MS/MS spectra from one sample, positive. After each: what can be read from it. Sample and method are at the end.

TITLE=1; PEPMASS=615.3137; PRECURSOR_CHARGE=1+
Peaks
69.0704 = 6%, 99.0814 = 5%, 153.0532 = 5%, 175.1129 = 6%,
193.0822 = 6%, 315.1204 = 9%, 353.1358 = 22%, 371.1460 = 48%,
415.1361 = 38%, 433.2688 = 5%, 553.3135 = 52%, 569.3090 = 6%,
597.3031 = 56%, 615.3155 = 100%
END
Likely formula C32H48O10 ([M+Na]+, ion C32H48NaO10+). Estimated probability 0.94. Elutes at 764 s.
Peak assignments: 615.3155 precursor | 597.3031 C32H46NaO9+ loss of H2O | 569.3090 C31H46NaO8+ loss of CH2O2 | 553.3135 C31H46NaO7+ loss of CH2O3 | 415.1361 C20H24NaO8+ | 371.1460 C19H24NaO6+ | 353.1358 C19H22NaO5+ | 315.1204 C16H20NaO5+ | 69.0704 C5H9+

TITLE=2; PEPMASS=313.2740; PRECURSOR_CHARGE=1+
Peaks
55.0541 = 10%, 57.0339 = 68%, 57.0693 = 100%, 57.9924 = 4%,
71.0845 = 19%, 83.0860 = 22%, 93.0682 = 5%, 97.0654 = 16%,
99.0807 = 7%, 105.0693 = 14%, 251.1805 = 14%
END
Ion formula C19H37O3+; adduct and structure open. Estimated probability 1.00. Elutes at 766 s.
Peak assignments: 105.0693 C8H9+ | 99.0807 C6H11O+ | 97.0654 C6H9O+ | 83.0860 C6H11+ | 71.0845 C5H11+ | 57.0693 C4H9+ | 57.0339 C3H5O+ | 55.0541 C4H7+

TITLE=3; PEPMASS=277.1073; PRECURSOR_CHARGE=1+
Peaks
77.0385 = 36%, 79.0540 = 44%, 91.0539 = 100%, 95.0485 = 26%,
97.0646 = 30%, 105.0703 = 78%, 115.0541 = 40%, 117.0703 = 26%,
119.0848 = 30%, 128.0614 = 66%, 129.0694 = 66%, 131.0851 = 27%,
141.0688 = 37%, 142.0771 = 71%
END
Ion formula C15H17O5+; adduct and structure open. Estimated probability 1.00. Elutes at 769 s.
Peak assignments: 142.0771 C11H10+• | 141.0688 C11H9+ | 131.0851 C10H11+ | 129.0694 C10H9+ | 128.0614 C10H8+• | 119.0848 C9H11+ | 117.0703 C9H9+ | 115.0541 C9H7+ | 105.0703 C8H9+ | 97.0646 C6H9O+ | 95.0485 C6H7O+ | 91.0539 C7H7+ | 79.0540 C6H7+ | 77.0385 C6H5+

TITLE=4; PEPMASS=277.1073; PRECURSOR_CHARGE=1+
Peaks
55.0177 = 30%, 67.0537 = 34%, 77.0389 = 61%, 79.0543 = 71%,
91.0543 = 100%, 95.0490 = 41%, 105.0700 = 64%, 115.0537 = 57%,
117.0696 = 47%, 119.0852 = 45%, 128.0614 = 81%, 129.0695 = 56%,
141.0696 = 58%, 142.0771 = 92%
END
Ion formula C15H17O5+; adduct and structure open. Estimated probability 1.00. Elutes at 770 s.
Peak assignments: 142.0771 C11H10+• | 141.0696 C11H9+ | 129.0695 C10H9+ | 128.0614 C10H8+• | 119.0852 C9H11+ | 117.0696 C9H9+ | 115.0537 C9H7+ | 105.0700 C8H9+ | 95.0490 C6H7O+ | 91.0543 C7H7+ | 79.0543 C6H7+ | 77.0389 C6H5+ | 67.0537 C5H7+ | 55.0177 C3H3O+

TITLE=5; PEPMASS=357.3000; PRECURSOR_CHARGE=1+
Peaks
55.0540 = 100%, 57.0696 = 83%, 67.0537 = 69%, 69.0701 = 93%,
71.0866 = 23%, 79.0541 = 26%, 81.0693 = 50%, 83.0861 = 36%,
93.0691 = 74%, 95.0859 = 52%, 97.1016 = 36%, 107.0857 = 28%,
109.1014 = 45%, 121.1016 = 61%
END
[M+H]+ of MG 18:1, C21H40O4. Estimated probability 0.95. Elutes at 772 s.
Peak assignments: 121.1016 C9H13+ | 109.1014 C8H13+ | 107.0857 C8H11+ | 97.1016 C7H13+ | 95.0859 C7H11+ | 93.0691 C7H9+ | 83.0861 C6H11+ | 81.0693 C6H9+ | 79.0541 C6H7+ | 69.0701 C5H9+ | 67.0537 C5H7+ | 57.0696 C4H9+ | 55.0540 C4H7+

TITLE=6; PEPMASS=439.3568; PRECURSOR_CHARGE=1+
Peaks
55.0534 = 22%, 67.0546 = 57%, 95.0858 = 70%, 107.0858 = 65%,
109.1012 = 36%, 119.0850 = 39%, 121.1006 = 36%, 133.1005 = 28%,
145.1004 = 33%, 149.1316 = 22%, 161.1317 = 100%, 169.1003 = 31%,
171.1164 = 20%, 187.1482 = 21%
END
Ion formula C30H47O2+; adduct and structure open. Estimated probability 1.00. Elutes at 774 s.
Peak assignments: 187.1482 C14H19+ | 171.1164 C13H15+ | 169.1003 C13H13+ | 161.1317 C12H17+ | 149.1316 C11H17+ | 145.1004 C11H13+ | 133.1005 C10H13+ | 121.1006 C9H13+ | 119.0850 C9H11+ | 109.1012 C8H13+ | 107.0858 C8H11+ | 95.0858 C7H11+ | 67.0546 C5H7+ | 55.0534 C4H7+

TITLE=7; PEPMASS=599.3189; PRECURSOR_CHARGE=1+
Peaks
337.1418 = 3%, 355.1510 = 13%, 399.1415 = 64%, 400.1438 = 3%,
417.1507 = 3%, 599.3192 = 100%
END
Likely formula C32H48O9 ([M+Na]+, ion C32H48NaO9+). Estimated probability 0.98. Elutes at 784 s.
Peak assignments: 599.3192 precursor | 417.1507 C20H26NaO8+ | 399.1415 C20H24NaO7+ | 355.1510 C19H24NaO5+ | 337.1418 C19H22NaO4+

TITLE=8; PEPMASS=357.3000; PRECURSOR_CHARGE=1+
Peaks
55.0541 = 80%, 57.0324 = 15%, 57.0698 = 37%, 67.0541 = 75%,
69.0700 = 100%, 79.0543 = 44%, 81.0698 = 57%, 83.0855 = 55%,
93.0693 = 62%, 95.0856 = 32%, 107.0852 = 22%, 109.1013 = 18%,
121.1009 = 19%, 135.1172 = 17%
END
[M+H]+ of MG 18:1, C21H40O4. Estimated probability 0.95. Elutes at 784 s.
Peak assignments: 135.1172 C10H15+ | 121.1009 C9H13+ | 109.1013 C8H13+ | 107.0852 C8H11+ | 95.0856 C7H11+ | 93.0693 C7H9+ | 83.0855 C6H11+ | 81.0698 C6H9+ | 79.0543 C6H7+ | 69.0700 C5H9+ | 67.0541 C5H7+ | 57.0698 C4H9+ | 55.0541 C4H7+

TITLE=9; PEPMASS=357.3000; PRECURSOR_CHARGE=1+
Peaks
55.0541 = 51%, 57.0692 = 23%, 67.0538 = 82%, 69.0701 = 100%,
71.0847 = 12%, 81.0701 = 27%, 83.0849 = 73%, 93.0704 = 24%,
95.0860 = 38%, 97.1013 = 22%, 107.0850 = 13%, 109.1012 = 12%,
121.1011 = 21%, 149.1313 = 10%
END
[M+H]+ of MG 18:1, C21H40O4. Estimated probability 0.93. Elutes at 785 s.
Peak assignments: 149.1313 C11H17+ | 121.1011 C9H13+ | 109.1012 C8H13+ | 107.0850 C8H11+ | 97.1013 C7H13+ | 95.0860 C7H11+ | 93.0704 C7H9+ | 83.0849 C6H11+ | 81.0701 C6H9+ | 71.0847 C5H11+ | 69.0701 C5H9+ | 67.0538 C5H7+ | 57.0692 C4H9+ | 55.0541 C4H7+

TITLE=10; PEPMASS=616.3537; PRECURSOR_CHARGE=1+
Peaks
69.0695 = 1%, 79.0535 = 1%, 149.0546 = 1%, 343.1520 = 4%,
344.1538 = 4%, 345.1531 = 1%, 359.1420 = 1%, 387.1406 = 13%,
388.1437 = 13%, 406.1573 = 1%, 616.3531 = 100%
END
Unknown. Elutes at 794 s.

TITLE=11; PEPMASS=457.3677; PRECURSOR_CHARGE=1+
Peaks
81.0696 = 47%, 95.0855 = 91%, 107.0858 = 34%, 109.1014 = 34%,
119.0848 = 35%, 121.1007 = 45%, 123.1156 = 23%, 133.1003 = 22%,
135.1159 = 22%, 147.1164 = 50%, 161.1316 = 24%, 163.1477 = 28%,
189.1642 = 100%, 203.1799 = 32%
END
Likely formula C30H48O3 ([M+H]+, ion C30H49O3+). Class: Prenol lipids. Estimated probability 0.92. Elutes at 799 s.
Chance of each structure for C30H48O3 [M+H]+: Oleanolic acid, CC1(C)CCC2(C(=O)O)CCC3(C)C(=CCC4C5(C)CCC(O)C(C)(C)C5CCC43C)C2C1, p=0.30 | Ursolic acid, CC1CCC2(C(=O)O)CCC3(C)C(=CCC4C5(C)CCC(O)C(C)(C)C5CCC43C)C2C1C, p=0.15 | CC(C)=C1CCC2(C(=O)O)CCC3(C)C(CCC4C5(C)CCC(O)C(C)(C)C5CCC43C)C12, p=0.08 | 28-oxoallobetulin, CC1(C)CCC23CCC4(C)C(CCC5C6(C)CCC(O)C(C)(C)C6CCC54C)C2C1OC3=O, p=0.04 | Maprounic acid, CC1(C)CCC2(C(=O)O)CC=C3C(C)(CCC4C3(C)CCC3C(C)(C)C(O)CCC43C)C2C1, p=0.03 | none of these, p=0.40
Peak assignments: 203.1799 C15H23+ | 189.1642 C14H21+ | 163.1477 C12H19+ | 161.1316 C12H17+ | 147.1164 C11H15+ | 135.1159 C10H15+ | 133.1003 C10H13+ | 121.1007 C9H13+ | 119.0848 C9H11+ | 109.1014 C8H13+ | 107.0858 C8H11+ | 95.0855 C7H11+ | 81.0696 C6H9+

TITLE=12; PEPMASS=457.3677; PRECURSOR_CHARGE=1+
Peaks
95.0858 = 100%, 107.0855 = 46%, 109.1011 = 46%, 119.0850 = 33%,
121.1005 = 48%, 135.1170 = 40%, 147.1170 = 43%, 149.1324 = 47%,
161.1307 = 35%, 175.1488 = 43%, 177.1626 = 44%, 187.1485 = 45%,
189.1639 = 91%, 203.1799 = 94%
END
Likely formula C30H48O3 ([M+H]+, ion C30H49O3+). Class: Prenol lipids. Estimated probability 0.91. Elutes at 802 s.
Chance of each structure for C30H48O3 [M+H]+: Oleanolic acid, CC1(C)CCC2(C(=O)O)CCC3(C)C(=CCC4C5(C)CCC(O)C(C)(C)C5CCC43C)C2C1, p=0.30 | Ursolic acid, CC1CCC2(C(=O)O)CCC3(C)C(=CCC4C5(C)CCC(O)C(C)(C)C5CCC43C)C2C1C, p=0.15 | CC(C)=C1CCC2(C(=O)O)CCC3(C)C(CCC4C5(C)CCC(O)C(C)(C)C5CCC43C)C12, p=0.08 | 28-oxoallobetulin, CC1(C)CCC23CCC4(C)C(CCC5C6(C)CCC(O)C(C)(C)C6CCC54C)C2C1OC3=O, p=0.04 | Maprounic acid, CC1(C)CCC2(C(=O)O)CC=C3C(C)(CCC4C3(C)CCC3C(C)(C)C(O)CCC43C)C2C1, p=0.03 | none of these, p=0.40
Peak assignments: 203.1799 C15H23+ | 189.1639 C14H21+ | 187.1485 C14H19+ | 177.1626 C13H21+ | 175.1488 C13H19+ | 149.1324 C11H17+ | 147.1170 C11H15+ | 135.1170 C10H15+ | 121.1005 C9H13+ | 119.0850 C9H11+ | 109.1011 C8H13+ | 107.0855 C8H11+ | 95.0858 C7H11+

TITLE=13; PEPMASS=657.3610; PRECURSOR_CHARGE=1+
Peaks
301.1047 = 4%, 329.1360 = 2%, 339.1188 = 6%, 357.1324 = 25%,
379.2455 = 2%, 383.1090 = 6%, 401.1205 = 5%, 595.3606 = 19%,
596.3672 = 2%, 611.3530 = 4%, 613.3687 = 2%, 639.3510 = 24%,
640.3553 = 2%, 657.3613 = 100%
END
Likely formula C35H54O10 ([M+Na]+, ion C35H54NaO10+). Estimated probability 0.98. Elutes at 806 s.
Peak assignments: 657.3613 precursor | 639.3510 C35H52NaO9+ loss of H2O | 613.3687 C34H54NaO8+ loss of CO2 | 611.3530 C34H52NaO8+ loss of CH2O2 | 595.3606 C34H52NaO7+ loss of CH2O3 | 401.1205 C19H22NaO8+ | 383.1090 C19H20NaO7+ | 379.2455 C20H36NaO5+ | 357.1324 C20H21O6+ | 339.1188 C18H20NaO5+ | 329.1360 C17H22NaO5+ | 301.1047 C15H18NaO5+

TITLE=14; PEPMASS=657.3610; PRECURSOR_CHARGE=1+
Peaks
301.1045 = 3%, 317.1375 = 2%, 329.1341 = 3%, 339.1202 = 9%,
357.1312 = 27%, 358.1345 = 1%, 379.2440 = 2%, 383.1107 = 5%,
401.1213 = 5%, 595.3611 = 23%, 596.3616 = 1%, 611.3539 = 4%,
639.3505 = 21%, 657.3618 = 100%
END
Likely formula C35H54O10 ([M+Na]+, ion C35H54NaO10+). Estimated probability 0.98. Elutes at 807 s.
Peak assignments: 657.3618 precursor | 639.3505 C35H52NaO9+ loss of H2O | 611.3539 C34H52NaO8+ loss of CH2O2 | 595.3611 C34H52NaO7+ loss of CH2O3 | 401.1213 C19H22NaO8+ | 383.1107 C19H20NaO7+ | 379.2440 C20H36NaO5+ | 357.1312 C18H22NaO6+ | 339.1202 C18H20NaO5+ | 317.1375 C18H21O5+ | 301.1045 C15H18NaO5+

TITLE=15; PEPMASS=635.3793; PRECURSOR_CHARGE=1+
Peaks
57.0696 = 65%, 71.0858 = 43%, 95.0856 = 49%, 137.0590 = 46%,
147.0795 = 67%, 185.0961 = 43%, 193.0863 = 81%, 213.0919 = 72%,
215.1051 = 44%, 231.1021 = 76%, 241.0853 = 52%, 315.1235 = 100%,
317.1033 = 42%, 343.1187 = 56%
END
Likely formula C35H54O10 ([M+H]+, ion C35H55O10+). Estimated probability 0.92. Elutes at 807 s.
Peak assignments: 315.1235 C18H19O5+ | 241.0853 C15H13O3+ | 231.1021 C14H15O3+ | 193.0863 C11H13O3+ | 185.0961 C13H13O+ | 147.0795 C10H11O+ | 137.0590 C8H9O2+ | 95.0856 C7H11+ | 71.0858 C5H11+ | 57.0696 C4H9+

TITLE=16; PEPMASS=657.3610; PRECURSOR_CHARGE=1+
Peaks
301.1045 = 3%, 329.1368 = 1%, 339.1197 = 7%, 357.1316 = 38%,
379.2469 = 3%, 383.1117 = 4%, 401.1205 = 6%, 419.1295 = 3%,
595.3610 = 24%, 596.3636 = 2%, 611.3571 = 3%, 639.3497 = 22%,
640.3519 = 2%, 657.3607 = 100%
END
Likely formula C35H54O10 ([M+Na]+, ion C35H54NaO10+). Estimated probability 0.98. Elutes at 808 s.
Peak assignments: 657.3607 precursor | 639.3497 C35H52NaO9+ loss of H2O | 611.3571 C34H52NaO8+ loss of CH2O2 | 595.3610 C34H52NaO7+ loss of CH2O3 | 419.1295 C19H24NaO9+ | 401.1205 C19H22NaO8+ | 379.2469 C22H35O5+ | 339.1197 C18H20NaO5+ | 301.1045 C15H18NaO5+

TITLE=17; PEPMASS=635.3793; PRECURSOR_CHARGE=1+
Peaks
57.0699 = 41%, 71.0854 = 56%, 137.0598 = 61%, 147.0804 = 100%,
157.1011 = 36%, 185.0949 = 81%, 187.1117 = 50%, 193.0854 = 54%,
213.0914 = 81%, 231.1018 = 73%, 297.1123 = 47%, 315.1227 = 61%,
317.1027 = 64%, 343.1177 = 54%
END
Likely formula C35H54O10 ([M+H]+, ion C35H55O10+). Estimated probability 0.92. Elutes at 808 s.
Peak assignments: 343.1177 C19H19O6+ | 317.1027 C17H17O6+ | 315.1227 C18H19O5+ | 297.1123 C18H17O4+ | 231.1018 C14H15O3+ | 213.0914 C14H13O2+ | 193.0854 C11H13O3+ | 187.1117 C13H15O+ | 185.0949 C13H13O+ | 157.1011 C12H13+ | 147.0804 C10H11O+ | 137.0598 C8H9O2+ | 71.0854 C5H11+ | 57.0699 C4H9+

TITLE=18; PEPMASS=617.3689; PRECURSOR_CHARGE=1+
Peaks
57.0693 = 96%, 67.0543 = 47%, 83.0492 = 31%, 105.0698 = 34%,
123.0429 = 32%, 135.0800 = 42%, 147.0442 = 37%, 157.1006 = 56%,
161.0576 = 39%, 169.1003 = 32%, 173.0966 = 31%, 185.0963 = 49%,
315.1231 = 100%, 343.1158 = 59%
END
Ion formula C35H53O9+; adduct and structure open. Another ion of the same compound would help confirm this. Estimated probability 0.95. Elutes at 809 s.
Peak assignments: 315.1231 C18H19O5+ | 185.0963 C13H13O+ | 173.0966 C12H13O+ | 169.1003 C13H13+ | 157.1006 C12H13+ | 147.0442 C9H7O2+ | 135.0800 C9H11O+ | 105.0698 C8H9+ | 83.0492 C5H7O+ | 67.0543 C5H7+ | 57.0693 C4H9+

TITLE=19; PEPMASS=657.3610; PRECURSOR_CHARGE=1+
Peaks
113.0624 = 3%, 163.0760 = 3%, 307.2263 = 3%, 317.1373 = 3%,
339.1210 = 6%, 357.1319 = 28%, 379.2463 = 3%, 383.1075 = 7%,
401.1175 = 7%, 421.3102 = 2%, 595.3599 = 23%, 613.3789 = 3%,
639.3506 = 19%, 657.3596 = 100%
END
Likely formula C35H54O10 ([M+Na]+, ion C35H54NaO10+). Estimated probability 0.94. Elutes at 810 s.
Peak assignments: 657.3596 precursor | 639.3506 C35H52NaO9+ loss of H2O | 595.3599 C34H52NaO7+ loss of CH2O3 | 421.3102 C29H41O2+ | 357.1319 C20H21O6+ | 317.1373 C18H21O5+ | 307.2263 C19H31O3+ | 163.0760 C10H11O2+

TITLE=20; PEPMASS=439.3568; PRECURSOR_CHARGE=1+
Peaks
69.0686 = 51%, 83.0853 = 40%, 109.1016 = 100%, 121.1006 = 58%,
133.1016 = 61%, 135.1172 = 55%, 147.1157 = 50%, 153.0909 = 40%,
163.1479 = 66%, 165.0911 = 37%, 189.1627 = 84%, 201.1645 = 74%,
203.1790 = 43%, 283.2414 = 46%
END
Ion formula C30H47O2+; adduct and structure open. Estimated probability 1.00. Elutes at 812 s.
Peak assignments: 283.2414 C21H31+ | 203.1790 C15H23+ | 189.1627 C14H21+ | 165.0911 C10H13O2+ | 163.1479 C12H19+ | 153.0909 C9H13O2+ | 147.1157 C11H15+ | 135.1172 C10H15+ | 133.1016 C10H13+ | 121.1006 C9H13+ | 109.1016 C8H13+ | 83.0853 C6H11+

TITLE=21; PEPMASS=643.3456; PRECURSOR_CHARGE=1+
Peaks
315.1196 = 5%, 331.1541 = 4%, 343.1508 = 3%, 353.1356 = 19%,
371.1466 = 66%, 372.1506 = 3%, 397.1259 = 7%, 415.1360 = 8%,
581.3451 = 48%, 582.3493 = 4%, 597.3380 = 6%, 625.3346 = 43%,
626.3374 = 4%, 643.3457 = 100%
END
Likely formula C34H52O10 ([M+Na]+, ion C34H52NaO10+). Estimated probability 0.98. Elutes at 814 s.
Peak assignments: 643.3457 precursor | 625.3346 C34H50NaO9+ loss of H2O | 597.3380 C33H50NaO8+ loss of CH2O2 | 581.3451 C33H50NaO7+ loss of CH2O3 | 415.1360 C20H24NaO8+ | 397.1259 C20H22NaO7+ | 371.1466 C19H24NaO6+ | 353.1356 C19H22NaO5+ | 343.1508 C18H24NaO5+ | 331.1541 C19H23O5+ | 315.1196 C16H20NaO5+

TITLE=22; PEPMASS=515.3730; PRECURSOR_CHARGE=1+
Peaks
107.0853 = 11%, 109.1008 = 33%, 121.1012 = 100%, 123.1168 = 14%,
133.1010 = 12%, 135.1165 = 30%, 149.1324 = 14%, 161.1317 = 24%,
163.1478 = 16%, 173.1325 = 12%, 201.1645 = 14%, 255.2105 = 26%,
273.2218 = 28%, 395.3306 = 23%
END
Ion formula C32H51O5+; adduct and structure open. Estimated probability 0.95. Elutes at 815 s.
Peak assignments: 395.3306 C28H43O+ | 273.2218 C19H29O+ | 255.2105 C19H27+ | 201.1645 C15H21+ | 173.1325 C13H17+ | 163.1478 C12H19+ | 161.1317 C12H17+ | 149.1324 C11H17+ | 135.1165 C10H15+ | 133.1010 C10H13+ | 123.1168 C9H15+ | 121.1012 C9H13+ | 109.1008 C8H13+ | 107.0853 C8H11+

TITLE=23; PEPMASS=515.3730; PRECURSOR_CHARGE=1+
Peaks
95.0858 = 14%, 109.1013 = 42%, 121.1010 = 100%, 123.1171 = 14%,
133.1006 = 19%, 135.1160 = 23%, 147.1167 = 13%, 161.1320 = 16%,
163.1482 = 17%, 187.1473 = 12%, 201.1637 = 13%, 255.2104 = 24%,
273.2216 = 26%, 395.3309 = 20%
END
Ion formula C32H51O5+; adduct and structure open. Estimated probability 0.95. Elutes at 816 s.
Peak assignments: 395.3309 C28H43O+ | 273.2216 C19H29O+ | 255.2104 C19H27+ | 201.1637 C15H21+ | 187.1473 C14H19+ | 163.1482 C12H19+ | 161.1320 C12H17+ | 147.1167 C11H15+ | 135.1160 C10H15+ | 133.1006 C10H13+ | 123.1171 C9H15+ | 121.1010 C9H13+ | 109.1013 C8H13+ | 95.0858 C7H11+

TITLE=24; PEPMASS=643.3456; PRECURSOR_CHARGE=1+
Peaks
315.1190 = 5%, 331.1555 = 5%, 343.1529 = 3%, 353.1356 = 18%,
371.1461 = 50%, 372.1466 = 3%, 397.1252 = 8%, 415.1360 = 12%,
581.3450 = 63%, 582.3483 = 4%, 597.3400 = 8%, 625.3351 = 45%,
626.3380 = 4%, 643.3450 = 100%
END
Likely formula C34H52O10 ([M+Na]+, ion C34H52NaO10+). Estimated probability 0.98. Elutes at 817 s.
Peak assignments: 643.3450 precursor | 625.3351 C34H50NaO9+ loss of H2O | 597.3400 C33H50NaO8+ loss of CH2O2 | 581.3450 C33H50NaO7+ loss of CH2O3 | 415.1360 C20H24NaO8+ | 397.1252 C20H22NaO7+ | 371.1461 C19H24NaO6+ | 353.1356 C19H22NaO5+ | 343.1529 C20H23O5+ | 315.1190 C16H20NaO5+

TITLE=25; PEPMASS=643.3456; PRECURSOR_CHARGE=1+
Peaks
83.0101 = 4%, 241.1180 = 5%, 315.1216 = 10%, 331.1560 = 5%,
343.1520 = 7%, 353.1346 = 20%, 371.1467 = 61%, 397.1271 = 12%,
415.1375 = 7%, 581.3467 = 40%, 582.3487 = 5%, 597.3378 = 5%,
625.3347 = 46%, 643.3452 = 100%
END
Likely formula C34H52O10 ([M+Na]+, ion C34H52NaO10+). Estimated probability 0.96. Elutes at 818 s.
Peak assignments: 643.3452 precursor | 625.3347 C34H50NaO9+ loss of H2O | 597.3378 C33H50NaO8+ loss of CH2O2 | 371.1467 C19H24NaO6+ | 353.1346 C19H22NaO5+ | 343.1520 C18H24NaO5+ | 315.1216 C18H19O5+ | 83.0101 C2H4NaO2+

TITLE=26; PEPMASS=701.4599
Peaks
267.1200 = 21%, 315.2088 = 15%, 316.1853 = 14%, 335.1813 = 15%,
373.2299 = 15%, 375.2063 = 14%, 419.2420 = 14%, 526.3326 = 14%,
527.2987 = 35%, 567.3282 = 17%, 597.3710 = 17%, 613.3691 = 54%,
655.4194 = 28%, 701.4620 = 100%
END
No annotation. Elutes at 819 s.

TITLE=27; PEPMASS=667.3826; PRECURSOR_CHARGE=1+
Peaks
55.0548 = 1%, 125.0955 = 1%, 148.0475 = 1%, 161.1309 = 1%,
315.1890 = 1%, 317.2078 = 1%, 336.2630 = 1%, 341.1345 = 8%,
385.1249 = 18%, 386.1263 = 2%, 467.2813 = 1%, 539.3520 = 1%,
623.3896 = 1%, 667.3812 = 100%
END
Ion formula C37H56NaO9+; adduct and structure open. Estimated probability 0.98. Elutes at 838 s.
Peak assignments: 667.3812 precursor | 623.3896 C36H56NaO7+ loss of CO2 | 385.1249 C19H22NaO7+ | 341.1345 C18H22NaO5+ | 317.2078 C18H30NaO3+ | 125.0955 C8H13O+ | 55.0548 C4H7+

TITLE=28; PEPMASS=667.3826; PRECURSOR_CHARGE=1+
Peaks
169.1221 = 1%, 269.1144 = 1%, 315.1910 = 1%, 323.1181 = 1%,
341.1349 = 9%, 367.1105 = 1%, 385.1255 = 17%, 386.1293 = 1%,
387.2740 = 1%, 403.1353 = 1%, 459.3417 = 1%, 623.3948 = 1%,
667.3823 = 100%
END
Ion formula C37H56NaO9+; adduct and structure open. Estimated probability 0.98. Elutes at 839 s.
Peak assignments: 667.3823 precursor | 403.1353 C19H24NaO8+ | 387.2740 C21H39O6+ | 385.1255 C19H22NaO7+ | 341.1349 C18H22NaO5+

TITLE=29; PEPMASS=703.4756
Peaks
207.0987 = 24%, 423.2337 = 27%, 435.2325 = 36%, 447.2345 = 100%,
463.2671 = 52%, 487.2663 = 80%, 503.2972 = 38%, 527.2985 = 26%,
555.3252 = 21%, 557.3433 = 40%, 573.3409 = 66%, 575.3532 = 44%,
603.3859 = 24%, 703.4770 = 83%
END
Unassigned. Elutes at 847 s.

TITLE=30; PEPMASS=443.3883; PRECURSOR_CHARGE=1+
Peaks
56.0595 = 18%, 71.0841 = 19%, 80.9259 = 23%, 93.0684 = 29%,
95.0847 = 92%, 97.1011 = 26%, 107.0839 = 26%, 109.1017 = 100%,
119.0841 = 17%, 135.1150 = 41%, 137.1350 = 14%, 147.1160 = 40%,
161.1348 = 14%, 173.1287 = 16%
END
Ion formula C30H51O2+; adduct and structure open. Estimated probability 1.00. Elutes at 855 s.
Chance of each structure: Protopanaxadiol, CC(C)=CCCC(C)(O)C1CCC2(C)C1C(O)CC1C3(C)CCC(O)C(C)(C)C3CCC12C as [M+H-H2O]+, p=0.10 | Betulin, C=C(C)C1CCC2(CO)CCC3(C)C(CCC4C5(C)CCC(O)C(C)(C)C5CCC43C)C12 as [M+H]+, p=0.05 | none of these, p=0.85
Peak assignments: 147.1160 C11H15+ | 109.1017 C8H13+ | 97.1011 C7H13+ | 95.0847 C7H11+

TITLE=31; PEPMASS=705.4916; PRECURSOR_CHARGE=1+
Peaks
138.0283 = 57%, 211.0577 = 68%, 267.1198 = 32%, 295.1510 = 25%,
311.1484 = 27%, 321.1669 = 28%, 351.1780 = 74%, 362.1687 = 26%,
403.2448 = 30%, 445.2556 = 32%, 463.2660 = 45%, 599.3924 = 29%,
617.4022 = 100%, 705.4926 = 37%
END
No annotation. Elutes at 862 s.

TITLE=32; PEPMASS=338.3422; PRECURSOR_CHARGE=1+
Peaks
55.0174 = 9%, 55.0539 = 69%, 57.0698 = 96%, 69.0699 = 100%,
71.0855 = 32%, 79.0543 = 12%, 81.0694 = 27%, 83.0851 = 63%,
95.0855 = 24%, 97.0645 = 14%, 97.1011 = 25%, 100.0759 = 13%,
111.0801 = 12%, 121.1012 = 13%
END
C22H43NO, [M+H]+: FA 22:1 amide or an isomer (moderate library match). Compound class: fatty acid amide. Elutes at 893 s.
Peak assignments: 121.1012 C9H13+ | 111.0801 C7H11O+ | 100.0759 C5H10NO+ | 97.1011 C7H13+ | 97.0645 C6H9O+ | 95.0855 C7H11+ | 83.0851 C6H11+ | 81.0694 C6H9+ | 71.0855 C5H11+ | 69.0699 C5H9+ | 57.0698 C4H9+ | 55.0539 C4H7+

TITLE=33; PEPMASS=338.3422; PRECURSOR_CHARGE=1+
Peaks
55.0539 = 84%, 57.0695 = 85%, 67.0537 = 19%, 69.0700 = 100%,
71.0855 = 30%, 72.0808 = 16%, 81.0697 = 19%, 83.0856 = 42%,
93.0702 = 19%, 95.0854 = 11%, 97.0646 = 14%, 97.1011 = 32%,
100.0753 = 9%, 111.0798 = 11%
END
Likely formula C22H43NO ([M+H]+, ion C22H44NO+). Class: Fatty Acyls. Estimated probability 0.96. Elutes at 894 s.
Peak assignments: 111.0798 C7H11O+ | 100.0753 C5H10NO+ | 97.1011 C7H13+ | 97.0646 C6H9O+ | 95.0854 C7H11+ | 93.0702 C7H9+ | 83.0856 C6H11+ | 81.0697 C6H9+ | 72.0808 C4H10N+ | 71.0855 C5H11+ | 69.0700 C5H9+ | 67.0537 C5H7+ | 57.0695 C4H9+ | 55.0539 C4H7+

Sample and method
Organism: Austrobuxus carunculatus
Preparation in this study: Fruit extracted with ethyl acetate; Agilent 6540 Q-TOF LC-MS/MS, DDA, positive ionisation.
Study design: Ethyl acetate extract of Austrobuxus carunculatus fruit was analysed by data-dependent LC-MS/MS in positive ionisation mode for natural product profiling. No comparison groups are defined.
Extract: ethyl acetate
Method: Agilent 6540 Q-TOF, DDA, positive mode
Material: fruit
Study: Austrobuxus carunculatus submission
Keywords: Plant, Austrobuxus, Natural Product, Picrodendraceae
